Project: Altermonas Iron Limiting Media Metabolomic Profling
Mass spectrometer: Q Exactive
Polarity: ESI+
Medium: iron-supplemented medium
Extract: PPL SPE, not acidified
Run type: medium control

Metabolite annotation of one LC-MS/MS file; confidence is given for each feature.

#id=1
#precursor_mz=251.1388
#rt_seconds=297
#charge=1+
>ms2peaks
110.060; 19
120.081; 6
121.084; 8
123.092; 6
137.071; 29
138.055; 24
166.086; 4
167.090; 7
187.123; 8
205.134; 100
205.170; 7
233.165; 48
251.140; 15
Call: C13H19N2O3+; most likely C13H18N2O3 as [M+H]+. No structure assigned. Likely class: Carboxylic acids and derivatives. Estimated probability 0.99.
Fragment ions: 251.140: precursor; 205.134: C12H17N2O+; 187.123: C12H15N2+; 166.086: C9H12NO2+; 138.055: C7H8NO2+; 137.071: C7H9N2O+; 123.092: C7H11N2+; 120.081: C8H10N+; 110.060: C6H8NO+

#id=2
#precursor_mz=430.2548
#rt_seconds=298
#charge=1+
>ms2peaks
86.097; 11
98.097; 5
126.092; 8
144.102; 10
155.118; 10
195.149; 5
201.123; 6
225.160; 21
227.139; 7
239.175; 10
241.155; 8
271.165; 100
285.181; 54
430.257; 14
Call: C20H36N3O7+; most likely C20H35N3O7 as [M+H]+. No structure assigned. Likely class: Carboxylic acids and derivatives. Estimated probability 0.98.
Fragment ions: 430.257: precursor; 285.181: C14H25N2O4+; 271.165: C13H23N2O4+; 241.155: C12H21N2O3+; 239.175: C13H23N2O2+; 227.139: C11H19N2O3+; 225.160: C12H21N2O2+; 201.123: C9H17N2O3+; 195.149: C11H19N2O+; 155.118: C8H15N2O+; 144.102: C7H14NO2+; 126.092: C7H12NO+; 98.097: C6H12N+; 86.097: C5H12N+

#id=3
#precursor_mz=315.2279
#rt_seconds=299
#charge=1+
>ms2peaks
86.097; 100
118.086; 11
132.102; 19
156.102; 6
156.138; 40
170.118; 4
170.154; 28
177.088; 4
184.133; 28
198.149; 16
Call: C16H31N2O4+; most likely C16H30N2O4 as [M+H]+. No structure assigned. Likely class: Carboxylic acids and derivatives. Estimated probability 0.99.
Fragment ions: 198.149: C11H20NO2+; 184.133: C10H18NO2+; 170.154: C10H20NO+; 156.138: C9H18NO+; 156.102: C8H14NO2+; 132.102: C6H14NO2+; 118.086: C5H12NO2+; 86.097: C5H12N+

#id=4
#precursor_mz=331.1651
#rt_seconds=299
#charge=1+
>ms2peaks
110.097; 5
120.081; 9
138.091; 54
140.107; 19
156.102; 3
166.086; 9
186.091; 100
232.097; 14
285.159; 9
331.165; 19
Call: The ion is C18H23N2O4+. Likely class: Carboxylic acids and derivatives. Estimated probability 1.00.
Fragment ions: 331.165: precursor; 285.159: C17H21N2O2+; 232.097: C13H14NO3+; 186.091: C12H12NO+; 166.086: C9H12NO2+; 140.107: C8H14NO+; 138.091: C8H12NO+; 120.081: C8H10N+; 110.097: C7H12N+

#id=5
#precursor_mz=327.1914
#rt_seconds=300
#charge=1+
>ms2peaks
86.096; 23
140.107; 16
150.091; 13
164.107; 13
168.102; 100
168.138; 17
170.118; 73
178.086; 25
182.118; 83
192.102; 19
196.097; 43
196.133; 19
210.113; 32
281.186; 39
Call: The ion is C16H27N2O5+. Estimated probability 0.99.
Fragment ions: 281.186: C15H25N2O3+; 210.113: C11H16NO3+; 196.133: C11H18NO2+; 196.097: C10H14NO3+; 192.102: C11H14NO2+; 182.118: C10H16NO2+; 178.086: C10H12NO2+; 170.118: C9H16NO2+; 168.138: C10H18NO+; 168.102: C9H14NO2+; 164.107: C10H14NO+; 150.091: C9H12NO+; 140.107: C8H14NO+; 86.096: C5H12N+

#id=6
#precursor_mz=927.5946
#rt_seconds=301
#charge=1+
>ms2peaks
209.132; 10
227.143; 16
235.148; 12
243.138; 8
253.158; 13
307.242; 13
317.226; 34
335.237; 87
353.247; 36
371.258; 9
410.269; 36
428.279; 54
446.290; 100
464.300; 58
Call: The ion is C52H83N2O12+. Estimated probability 0.97.
Fragment ions: 464.300: C26H42NO6+; 446.290: C26H40NO5+; 428.279: C26H38NO4+; 410.269: C26H36NO3+; 371.258: C24H35O3+; 353.247: C24H33O2+; 335.237: C24H31O+; 317.226: C24H29+; 307.242: C23H31+; 253.158: C18H21O+; 243.138: C16H19O2+; 235.148: C18H19+; 227.143: C16H19O+; 209.132: C16H17+

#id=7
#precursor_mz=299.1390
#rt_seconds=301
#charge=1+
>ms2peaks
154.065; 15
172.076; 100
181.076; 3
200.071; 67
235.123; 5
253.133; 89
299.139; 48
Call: C17H19N2O3+; most likely C17H18N2O3 as [M+H]+. No structure assigned. Likely class: Carboxylic acids and derivatives. Estimated probability 1.00.
Fragment ions: 299.139: precursor; 253.133: C16H17N2O+; 235.123: C16H15N2+; 200.071: C12H10NO2+; 172.076: C11H10NO+; 154.065: C11H8N+
Structure candidates for C17H18N2O3 [M+H]+, most likely first: CC(C)C(NC(=O)c1cccc(-c2ccccc2)n1)C(=O)O (in silico) (0.13); other (0.87)

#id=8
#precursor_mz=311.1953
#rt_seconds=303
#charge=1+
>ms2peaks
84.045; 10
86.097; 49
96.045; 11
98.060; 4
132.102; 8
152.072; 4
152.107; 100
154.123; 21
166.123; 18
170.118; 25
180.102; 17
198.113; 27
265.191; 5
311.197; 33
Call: The ion is C16H27N2O4+. Likely class: Carboxylic acids and derivatives. Estimated probability 0.98.
Fragment ions: 311.197: precursor; 265.191: C15H25N2O2+; 198.113: C10H16NO3+; 180.102: C10H14NO2+; 170.118: C9H16NO2+; 166.123: C10H16NO+; 154.123: C9H16NO+; 152.107: C9H14NO+; 132.102: C6H14NO2+; 98.060: C5H8NO+; 96.045: C5H6NO+; 86.097: C5H12N+; 84.045: C4H6NO+
